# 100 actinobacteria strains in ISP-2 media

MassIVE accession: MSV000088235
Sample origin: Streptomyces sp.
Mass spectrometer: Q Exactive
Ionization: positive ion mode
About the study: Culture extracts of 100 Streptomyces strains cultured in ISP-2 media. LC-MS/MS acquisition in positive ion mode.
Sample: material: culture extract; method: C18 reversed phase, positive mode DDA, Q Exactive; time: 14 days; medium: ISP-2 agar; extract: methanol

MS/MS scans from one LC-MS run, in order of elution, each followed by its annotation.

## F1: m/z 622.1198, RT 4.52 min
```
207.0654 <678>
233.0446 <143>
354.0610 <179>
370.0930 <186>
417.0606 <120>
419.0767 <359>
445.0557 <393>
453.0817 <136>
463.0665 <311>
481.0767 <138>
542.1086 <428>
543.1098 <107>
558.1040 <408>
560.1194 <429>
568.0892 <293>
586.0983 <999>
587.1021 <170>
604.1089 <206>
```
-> Likely formula C30H23NO14 ([M+H]+, ion C30H24NO14+).
Annotated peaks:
- 207.0654: C11H11O4+
- 233.0446: C12H9O5+
- 354.0610: C18H12NO7+
- 370.0930: C19H16NO7+
- 417.0606: C23H13O8+
- 419.0767: C23H15O8+
- 445.0557: C24H13O9+
- 453.0817: C23H17O10+
- 463.0665: C24H15O10+
- 481.0767: C24H17O11+
- 542.1086: C29H20NO10+
- 558.1040: C29H20NO11+
- 560.1194: C29H22NO11+
- 568.0892: C30H18NO11+
- 586.0983: C30H20NO12+
- 604.1089: C30H22NO13+

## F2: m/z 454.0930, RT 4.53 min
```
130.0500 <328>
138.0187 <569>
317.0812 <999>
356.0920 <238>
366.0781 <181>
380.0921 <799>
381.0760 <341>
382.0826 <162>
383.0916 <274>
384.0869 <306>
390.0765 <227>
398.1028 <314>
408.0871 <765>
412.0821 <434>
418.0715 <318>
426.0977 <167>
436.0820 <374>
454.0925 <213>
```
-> Likely formula C26H15NO7 ([M+H]+, ion C26H16NO7+).
Annotated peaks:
- 138.0187: C6H4NO3+
- 317.0812: C20H13O4+
- 356.0920: C22H14NO4+
- 380.0921: C24H14NO4+
- 381.0760: C24H13O5+
- 383.0916: C24H15O5+
- 384.0869: C23H14NO5+
- 398.1028: C24H16NO5+
- 408.0871: C25H14NO5+
- 412.0821: C24H14NO6+
- 426.0977: C25H16NO6+
- 436.0820: C26H14NO6+
- 454.0925: precursor

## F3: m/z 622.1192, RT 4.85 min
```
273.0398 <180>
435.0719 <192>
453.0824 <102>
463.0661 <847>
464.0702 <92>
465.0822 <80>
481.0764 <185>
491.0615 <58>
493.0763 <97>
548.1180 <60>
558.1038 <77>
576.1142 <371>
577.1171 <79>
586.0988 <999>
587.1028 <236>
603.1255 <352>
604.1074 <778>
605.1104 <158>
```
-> Likely formula C30H23NO14 ([M+H]+, ion C30H24NO14+).
Annotated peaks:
- 273.0398: C14H9O6+
- 435.0719: C23H15O9+
- 453.0824: C23H17O10+
- 463.0661: C24H15O10+
- 465.0822: C24H17O10+
- 481.0764: C24H17O11+
- 491.0615: C25H15O11+
- 493.0763: C25H17O11+
- 548.1180: C28H22NO11+
- 558.1038: C29H20NO11+
- 576.1142: C29H22NO12+
- 586.0988: C30H20NO12+
- 604.1074: C30H22NO13+

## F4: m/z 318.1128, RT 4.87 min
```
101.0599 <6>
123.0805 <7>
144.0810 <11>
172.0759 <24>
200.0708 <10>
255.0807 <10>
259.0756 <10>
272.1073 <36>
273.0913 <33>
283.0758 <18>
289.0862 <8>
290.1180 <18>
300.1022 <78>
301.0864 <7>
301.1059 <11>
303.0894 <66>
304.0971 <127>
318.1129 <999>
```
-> The ion is C20H16NO3+.
Annotated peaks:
- 144.0810: C10H10N+
- 172.0759: C11H10NO+
- 200.0708: C12H10NO2+
- 255.0807: C19H11O+
- 259.0756: C18H11O2+
- 272.1073: C19H14NO+
- 273.0913: C19H13O2+
- 283.0758: C20H11O2+
- 289.0862: C19H13O3+
- 290.1180: C19H16NO2+
- 300.1022: C20H14NO2+
- 301.0864: C20H13O3+
- 303.0894: C19H13NO3+•
- 304.0971: C19H14NO3+
- 318.1129: precursor

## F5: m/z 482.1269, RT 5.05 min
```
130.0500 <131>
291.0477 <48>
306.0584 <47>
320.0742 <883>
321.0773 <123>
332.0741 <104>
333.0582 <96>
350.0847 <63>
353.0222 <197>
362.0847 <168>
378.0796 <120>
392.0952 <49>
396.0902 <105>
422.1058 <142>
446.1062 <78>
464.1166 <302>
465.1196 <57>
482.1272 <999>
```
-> Level 4: C17H18F2N9O4P | [M+H]+.
Annotated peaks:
- 464.1166: C17H17F2N9O3P+
- 482.1272: precursor

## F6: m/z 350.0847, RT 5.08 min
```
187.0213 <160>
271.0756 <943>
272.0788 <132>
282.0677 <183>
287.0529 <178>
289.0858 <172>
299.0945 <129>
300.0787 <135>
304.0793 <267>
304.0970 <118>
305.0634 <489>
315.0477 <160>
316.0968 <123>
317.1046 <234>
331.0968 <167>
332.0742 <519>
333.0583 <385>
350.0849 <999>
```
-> Tentative composition C20H16NO3S+.
Annotated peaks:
- 187.0213: C11H7OS+
- 271.0756: C19H11O2+
- 287.0529: C19H11OS+
- 289.0858: C19H13O3+
- 299.0945: C20H13NO2+•
- 300.0787: C20H12O3+•
- 304.0793: C19H14NOS+
- 304.0970: C19H14NO3+
- 305.0634: C19H13O2S+
- 315.0477: C20H11O2S+
- 316.0968: C20H14NO3+
- 317.1046: C20H15NO3+•
- 332.0742: C20H14NO2S+
- 333.0583: C20H13O3S+
- 350.0849: precursor

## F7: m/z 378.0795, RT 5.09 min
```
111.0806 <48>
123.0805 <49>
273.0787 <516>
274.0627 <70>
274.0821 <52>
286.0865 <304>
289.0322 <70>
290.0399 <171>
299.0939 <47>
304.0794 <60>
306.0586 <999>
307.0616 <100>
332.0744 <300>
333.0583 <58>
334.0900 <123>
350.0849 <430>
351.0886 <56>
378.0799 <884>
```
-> Tentative composition C21H16NO4S+. Another ion of the same compound would help confirm this.
Annotated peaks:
- 273.0787: C18H11NO2+•
- 286.0865: C19H12NO2+
- 290.0399: C18H10O2S+•
- 304.0794: C19H14NOS+
- 306.0586: C18H12NO2S+
- 332.0744: C20H14NO2S+
- 333.0583: C20H13O3S+
- 334.0900: C20H16NO2S+
- 350.0849: C20H16NO3S+
- 378.0799: precursor

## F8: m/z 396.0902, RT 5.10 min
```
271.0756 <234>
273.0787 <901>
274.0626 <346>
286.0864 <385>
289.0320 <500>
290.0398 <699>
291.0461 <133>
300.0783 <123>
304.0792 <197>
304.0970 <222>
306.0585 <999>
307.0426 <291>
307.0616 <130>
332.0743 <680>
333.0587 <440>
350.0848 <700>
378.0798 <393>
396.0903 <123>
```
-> Tentative composition C21H18NO5S+.
Annotated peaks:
- 271.0756: C19H11O2+
- 273.0787: C18H11NO2+•
- 274.0626: C18H10O3+•
- 286.0864: C19H12NO2+
- 290.0398: C18H10O2S+•
- 300.0783: C20H12O3+•
- 304.0792: C19H14NOS+
- 304.0970: C19H14NO3+
- 306.0585: C18H12NO2S+
- 307.0426: C18H11O3S+
- 332.0743: C20H14NO2S+
- 333.0587: C20H13O3S+
- 350.0848: C20H16NO3S+
- 378.0798: C21H16NO4S+
- 396.0903: precursor

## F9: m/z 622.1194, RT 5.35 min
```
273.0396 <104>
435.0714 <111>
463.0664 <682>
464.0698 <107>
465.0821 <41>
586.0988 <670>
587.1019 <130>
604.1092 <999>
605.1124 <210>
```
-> Likely formula C30H23NO14 ([M+H]+, ion C30H24NO14+).
Annotated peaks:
- 273.0396: C14H9O6+
- 435.0714: C23H15O9+
- 463.0664: C24H15O10+
- 465.0821: C24H17O10+
- 586.0988: C30H20NO12+
- 604.1092: C30H22NO13+

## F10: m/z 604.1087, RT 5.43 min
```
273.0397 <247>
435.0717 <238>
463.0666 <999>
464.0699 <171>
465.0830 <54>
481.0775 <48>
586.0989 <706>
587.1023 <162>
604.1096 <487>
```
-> The ion is C30H22NO13+.
Annotated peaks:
- 273.0397: C14H9O6+
- 435.0717: C23H15O9+
- 463.0666: C24H15O10+
- 465.0830: C24H17O10+
- 481.0775: C24H17O11+
- 586.0989: C30H20NO12+
- 604.1096: precursor

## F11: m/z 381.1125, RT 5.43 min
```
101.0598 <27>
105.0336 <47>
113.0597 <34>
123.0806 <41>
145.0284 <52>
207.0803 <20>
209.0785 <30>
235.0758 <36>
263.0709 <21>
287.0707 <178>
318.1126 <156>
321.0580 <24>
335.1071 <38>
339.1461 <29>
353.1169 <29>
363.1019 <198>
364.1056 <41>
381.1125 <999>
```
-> Likely formula C25H16O4 ([M+H]+, ion C25H17O4+).
Annotated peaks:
- 105.0336: C7H5O+
- 145.0284: C9H5O2+
- 207.0803: C15H11O+
- 235.0758: C16H11O2+
- 263.0709: C17H11O3+
- 287.0707: C19H11O3+
- 335.1071: C24H15O2+
- 353.1169: C24H17O3+
- 363.1019: C25H15O3+
- 381.1125: precursor

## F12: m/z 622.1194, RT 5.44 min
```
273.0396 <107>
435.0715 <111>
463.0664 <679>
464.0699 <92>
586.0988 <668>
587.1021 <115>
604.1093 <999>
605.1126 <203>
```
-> Likely formula C30H23NO14 ([M+H]+, ion C30H24NO14+).
Annotated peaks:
- 273.0396: C14H9O6+
- 435.0715: C23H15O9+
- 463.0664: C24H15O10+
- 586.0988: C30H20NO12+
- 604.1093: C30H22NO13+
